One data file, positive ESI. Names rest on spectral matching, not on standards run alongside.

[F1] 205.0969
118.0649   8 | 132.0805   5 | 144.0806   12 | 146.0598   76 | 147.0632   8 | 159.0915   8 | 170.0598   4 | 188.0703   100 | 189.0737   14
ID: Putatively Tryptophan (C11H12N2O2, [M+H]+): NC(Cc1c[nH]c2ccccc12)C(=O)O Ambiguous: O=C(O)CNCc1c[nH]c2ccccc12 fits too. Belongs to Organoheterocyclic compounds > Indoles and derivatives. Retention 1.0 min.
Assigned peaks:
m/z 118.0649 C8H8N+ (C3H5NO2 lost)
m/z 132.0805 C9H10N+ (C2H3NO2 lost)
m/z 144.0806 C10H10N+ (CH3NO2 lost)
m/z 146.0598 C9H8NO+ (C2H5NO lost)
m/z 159.0915 C10H11N2+ (CH2O2 lost)
m/z 170.0598 C11H8NO+ (H2O + NH3 lost)
m/z 188.0703 C11H10NO2+ (NH3 lost)

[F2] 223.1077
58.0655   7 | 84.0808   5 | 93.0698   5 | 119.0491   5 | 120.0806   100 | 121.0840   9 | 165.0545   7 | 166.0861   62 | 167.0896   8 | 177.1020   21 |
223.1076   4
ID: Level 2: Glycyl-L-phenylalanine | C11H14N2O3 | [M+H]+ | NCC(=O)NC(Cc1ccccc1)C(=O)O. (Carboxylic acids and derivatives). Retention 0.9 min.
Assigned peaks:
m/z 58.0655 C3H8N+
m/z 84.0808 C5H10N+
m/z 93.0698 C7H9+ from *Cc1ccccc1
m/z 119.0491 C8H7O+
m/z 165.0545 C9H9O3+ (C2H6N2 lost)
m/z 166.0861 C9H12NO2+ from *NC(Cc1ccccc1)C(=O)O
m/z 177.1020 C10H13N2O+ (CH2O2 lost)
m/z 223.1076 C11H15N2O3+ (precursor)

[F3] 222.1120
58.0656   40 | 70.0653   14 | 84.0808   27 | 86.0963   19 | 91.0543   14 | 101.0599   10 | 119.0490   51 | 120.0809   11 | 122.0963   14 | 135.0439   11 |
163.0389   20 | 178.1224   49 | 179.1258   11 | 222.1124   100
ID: Tentative composition C12H16NO3+. Confidence 0.74. Retention 1.2 min.
Assigned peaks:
m/z 58.0656 C3H8N+
m/z 70.0653 C4H8N+
m/z 84.0808 C5H10N+
m/z 86.0963 C5H12N+
m/z 91.0543 C7H7+
m/z 101.0599 C5H9O2+
m/z 119.0490 C8H7O+
m/z 122.0963 C8H12N+
m/z 135.0439 C8H7O2+ (C4H9NO lost)
m/z 163.0389 C9H7O3+ (C3H9N lost)
m/z 178.1224 C11H16NO+ (CO2 lost)
m/z 222.1124 C12H16NO3+ (precursor)

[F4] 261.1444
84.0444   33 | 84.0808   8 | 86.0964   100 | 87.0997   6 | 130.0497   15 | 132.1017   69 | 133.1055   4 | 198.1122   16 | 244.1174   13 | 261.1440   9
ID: gamma-Glutamylleucine, C11H20N2O5, [M+H]+, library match (level 2). SMILES CC(C)CC(NC(=O)CCC(N)C(=O)O)C(=O)O Regioisomers cannot be ruled out by MS2. Belongs to Organic acids and derivatives / Carboxylic acids and derivatives. Retention 1.1 min.
Assigned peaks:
m/z 84.0444 C4H6NO+
m/z 86.0964 C5H12N+
m/z 130.0497 C5H8NO3+
m/z 132.1017 C6H14NO2+
m/z 198.1122 C10H16NO3+ (CH5NO2 lost)
m/z 244.1174 C11H18NO5+ (NH3 lost)
m/z 261.1440 C11H21N2O5+ (precursor)

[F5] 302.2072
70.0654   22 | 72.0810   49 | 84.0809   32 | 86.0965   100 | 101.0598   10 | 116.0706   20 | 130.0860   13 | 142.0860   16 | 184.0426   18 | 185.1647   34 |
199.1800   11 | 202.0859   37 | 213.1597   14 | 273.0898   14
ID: Likely formula C14H27N3O4 ([M+H]+, ion C14H28N3O4+). Confidence 0.91. Retention 1.0 min.
Assigned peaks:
m/z 70.0654 C4H8N+
m/z 72.0810 C4H10N+
m/z 84.0809 C5H10N+
m/z 86.0965 C5H12N+
m/z 101.0598 C5H9O2+
m/z 116.0706 C5H10NO2+
m/z 142.0860 C7H12NO2+
m/z 185.1647 C10H21N2O+
m/z 199.1800 C11H23N2O+
m/z 213.1597 C11H21N2O2+ (C3H7NO2 lost)

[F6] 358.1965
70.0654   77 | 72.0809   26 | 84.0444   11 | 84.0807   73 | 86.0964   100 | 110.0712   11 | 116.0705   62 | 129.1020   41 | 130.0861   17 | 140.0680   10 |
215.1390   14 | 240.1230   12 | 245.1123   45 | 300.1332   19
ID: Likely formula C16H27N3O6 ([M+H]+, ion C16H28N3O6+). Confidence 0.92. Retention 1.0 min.
Assigned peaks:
m/z 70.0654 C4H8N+
m/z 72.0809 C4H10N+
m/z 84.0444 C4H6NO+
m/z 84.0807 C5H10N+
m/z 86.0964 C5H12N+
m/z 110.0712 C5H8N3+
m/z 116.0705 C5H10NO2+
m/z 129.1020 C6H13N2O+
m/z 215.1390 C10H19N2O3+
m/z 240.1230 C12H18NO4+
m/z 245.1123 C10H17N2O5+
m/z 300.1332 C13H20N2O6+•

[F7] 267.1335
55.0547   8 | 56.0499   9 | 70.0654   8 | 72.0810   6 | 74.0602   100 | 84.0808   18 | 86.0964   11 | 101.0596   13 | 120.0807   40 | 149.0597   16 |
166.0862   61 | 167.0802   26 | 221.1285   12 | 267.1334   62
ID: [M+H]+ of C13H18N2O4. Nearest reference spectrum H-Thr-Phe-OH, N(C(=O)C(N)C(C)O)C(Cc1ccccc1)C(=O)O; the fit is partial, so an isomer is as likely. Belongs to Carboxylic acids and derivatives. Retention 1.1 min.
Assigned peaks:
m/z 56.0499 C3H6N+
m/z 70.0654 C4H8N+
m/z 72.0810 C4H10N+
m/z 74.0602 C3H8NO+
m/z 84.0808 C5H10N+
m/z 86.0964 C5H12N+
m/z 149.0597 C9H9O2+
m/z 166.0862 C9H12NO2+
m/z 221.1285 C12H17N2O2+ (CH2O2 lost)
m/z 267.1334 C13H19N2O4+ (precursor)

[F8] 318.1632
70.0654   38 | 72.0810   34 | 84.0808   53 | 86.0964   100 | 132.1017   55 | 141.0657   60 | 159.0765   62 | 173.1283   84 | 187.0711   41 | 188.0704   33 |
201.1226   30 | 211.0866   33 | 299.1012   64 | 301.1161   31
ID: Likely formula C13H23N3O6 ([M+H]+, ion C13H24N3O6+). Confidence 0.96. Retention 0.9 min.
Assigned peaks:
m/z 70.0654 C4H8N+
m/z 72.0810 C4H10N+
m/z 84.0808 C5H10N+
m/z 86.0964 C5H12N+
m/z 132.1017 C6H14NO2+
m/z 141.0657 C6H9N2O2+
m/z 159.0765 C6H11N2O3+
m/z 173.1283 C8H17N2O2+
m/z 187.0711 C7H11N2O4+
m/z 188.0704 C11H10NO2+
m/z 201.1226 C9H17N2O3+

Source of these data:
Organism: Mus musculus
Acquired on: Q Exactive
Preparation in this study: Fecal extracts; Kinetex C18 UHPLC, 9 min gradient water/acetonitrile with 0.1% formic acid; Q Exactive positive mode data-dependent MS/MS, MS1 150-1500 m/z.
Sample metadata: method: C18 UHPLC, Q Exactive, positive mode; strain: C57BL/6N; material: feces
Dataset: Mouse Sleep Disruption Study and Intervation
